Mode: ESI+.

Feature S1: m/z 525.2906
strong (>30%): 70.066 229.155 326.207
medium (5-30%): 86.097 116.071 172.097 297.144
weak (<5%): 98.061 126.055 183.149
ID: C25H41N4O8+; most likely C25H40N4O8 as [M+H]+. No structure assigned. Class: Polypeptides. Retention 627 s.
Peaks: m/z 70.066 C4H8N+; m/z 86.097 C5H12N+; m/z 116.071 C5H10NO2+; m/z 172.097 C8H14NO3+; m/z 183.149 C10H19N2O+; m/z 229.155 C11H21N2O3+; m/z 297.144 C14H21N2O5+; m/z 326.207 C16H28N3O4+

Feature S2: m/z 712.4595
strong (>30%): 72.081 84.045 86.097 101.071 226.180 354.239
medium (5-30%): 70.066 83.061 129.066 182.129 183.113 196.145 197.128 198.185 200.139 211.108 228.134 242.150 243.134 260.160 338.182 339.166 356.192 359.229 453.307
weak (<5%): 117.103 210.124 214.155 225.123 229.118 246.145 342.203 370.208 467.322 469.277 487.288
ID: C34H62N7O9+; most likely C34H61N7O9 as [M+H]+. No structure assigned. Retention 624 s.
Peaks: m/z 70.066 C4H8N+; m/z 72.081 C4H10N+; m/z 83.061 C4H7N2+; m/z 84.045 C4H6NO+; m/z 86.097 C5H12N+; m/z 101.071 C4H9N2O+; m/z 129.066 C5H9N2O2+; m/z 182.129 C9H16N3O+; m/z 183.113 C9H15N2O2+; m/z 196.145 C10H18N3O+; m/z 197.128 C10H17N2O2+; m/z 198.185 C12H24NO+; m/z 200.139 C9H18N3O2+; m/z 210.124 C10H16N3O2+; m/z 211.108 C10H15N2O3+; m/z 214.155 C10H20N3O2+; m/z 226.180 C13H24NO2+; m/z 228.134 C10H18N3O3+; m/z 229.118 C10H17N2O4+; m/z 242.150 C11H20N3O3+; m/z 243.134 C11H19N2O4+; m/z 260.160 C11H22N3O4+; m/z 342.203 C16H28N3O5+; m/z 354.239 C18H32N3O4+; m/z 356.192 C14H30NO9+; m/z 359.229 C16H31N4O5+; m/z 467.322 C23H47O9+; m/z 469.277 C21H37N6O6+; m/z 487.288 C21H39N6O7+

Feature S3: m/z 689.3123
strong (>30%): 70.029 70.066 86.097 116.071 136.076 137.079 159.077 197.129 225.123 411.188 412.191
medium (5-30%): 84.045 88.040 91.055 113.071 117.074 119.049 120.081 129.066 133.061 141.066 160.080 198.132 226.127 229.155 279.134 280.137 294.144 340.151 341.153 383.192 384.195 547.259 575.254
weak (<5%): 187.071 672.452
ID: C32H45N6O11+; most likely C32H44N6O11 as [M+H]+. No structure assigned. Class: Polypeptides. Retention 607 s.
Peaks: m/z 70.029 C3H4NO+; m/z 70.066 C4H8N+; m/z 84.045 C4H6NO+; m/z 86.097 C5H12N+; m/z 88.040 C3H6NO2+; m/z 91.055 C7H7+; m/z 113.071 C5H9N2O+; m/z 116.071 C5H10NO2+; m/z 119.049 C8H7O+; m/z 120.081 C8H10N+; m/z 129.066 C5H9N2O2+; m/z 133.061 C4H9N2O3+; m/z 136.076 C8H10NO+; m/z 141.066 C6H9N2O2+; m/z 159.077 C6H11N2O3+; m/z 187.071 C7H11N2O4+; m/z 197.129 C10H17N2O2+; m/z 225.123 C11H17N2O3+; m/z 229.155 C11H21N2O3+; m/z 279.134 C14H19N2O4+; m/z 340.151 C15H22N3O6+

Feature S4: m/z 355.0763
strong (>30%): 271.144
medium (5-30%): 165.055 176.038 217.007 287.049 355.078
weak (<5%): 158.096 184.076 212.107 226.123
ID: No confident match or formula. Retention 628 s.

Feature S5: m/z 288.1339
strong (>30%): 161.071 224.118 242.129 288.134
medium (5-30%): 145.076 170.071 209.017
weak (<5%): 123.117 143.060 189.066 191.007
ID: Tentative composition C15H18N3O3+. Retention 627 s.
Peaks: m/z 145.076 C9H9N2+; m/z 161.071 C9H9N2O+; m/z 170.071 C10H8N3+; m/z 189.066 C10H9N2O2+ (C5H9NO lost); m/z 224.118 C14H14N3+ (CH2O2 + H2O lost); m/z 242.129 C14H16N3O+ (CH2O2 lost); m/z 288.134 C15H18N3O3+ precursor

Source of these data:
Source given for the study: Streptomyces
MS platform: Q Exactive
Medium: SY
Extract: methanol
Genotype: wild type
Title: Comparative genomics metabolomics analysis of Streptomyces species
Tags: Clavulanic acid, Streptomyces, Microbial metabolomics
